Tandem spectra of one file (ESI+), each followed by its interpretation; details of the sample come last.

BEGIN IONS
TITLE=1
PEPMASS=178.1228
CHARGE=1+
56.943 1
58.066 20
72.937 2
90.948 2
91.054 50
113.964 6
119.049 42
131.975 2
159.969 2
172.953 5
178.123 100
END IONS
Ion formula C11H16NO+; adduct and structure open. Estimated probability 1.00. RT = 2.1 min.
Possible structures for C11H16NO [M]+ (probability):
- (3-formylphenyl)methyl-trimethylazanium, C[N+](C)(C)Cc1cccc(C=O)c1 0.34
- (2-formylphenyl)methyl-trimethylazanium, C[N+](C)(C)Cc1ccccc1C=O 0.27
- trimethyl(phenacyl)azanium, C[N+](C)(C)CC(=O)c1ccccc1 0.16
- (4-formylphenyl)methyl-trimethylazanium, C[N+](C)(C)Cc1ccc(C=O)cc1 0.04
- something else 0.19

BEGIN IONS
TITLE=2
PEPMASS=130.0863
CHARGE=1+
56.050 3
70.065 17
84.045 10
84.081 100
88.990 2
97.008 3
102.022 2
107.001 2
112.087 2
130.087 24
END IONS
Ion formula C6H12NO2+; adduct and structure open. Class: Carboxylic acids and derivatives. Estimated probability 1.00. RT = 2.2 min

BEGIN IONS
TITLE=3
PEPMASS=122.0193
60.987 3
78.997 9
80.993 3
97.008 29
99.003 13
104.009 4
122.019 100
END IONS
Unassigned. RT = 2.3 min

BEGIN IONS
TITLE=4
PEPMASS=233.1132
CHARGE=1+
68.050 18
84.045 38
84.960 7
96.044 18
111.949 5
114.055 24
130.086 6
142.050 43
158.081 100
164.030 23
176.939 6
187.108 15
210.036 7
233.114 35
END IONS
C9H17N2O5+; most likely C9H16N2O5 as [M+H]+. No structure assigned. Class: Carboxylic acids and derivatives. Estimated probability 0.98. RT = 2.4 min

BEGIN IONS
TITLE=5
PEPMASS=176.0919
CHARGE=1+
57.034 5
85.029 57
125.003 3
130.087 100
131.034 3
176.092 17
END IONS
C7H14NO4+; most likely C7H13NO4 as [M+H]+. No structure assigned. Class: Carboxylic acids and derivatives. Estimated probability 0.93. RT = 4.2 min

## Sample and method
Source: Camellia sinensis
Mass spectrometer: Thermo Q-Exactive Focus
Study design: Chemical diversity of Chinese dark teas of different types, brands and storage ages was profiled by LC-MS. Metabolites shared between the teas and fungi isolated from them were compared.
Time: 1 years storage
Treatment: Pu-erh tea
Material: dark tea leaves
Factory: China Tea (Yunnan) Tea Industry Co. Ltd Menghai Factory
Title: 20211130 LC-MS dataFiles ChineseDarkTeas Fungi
Tags: Chinese dark teas, fungi
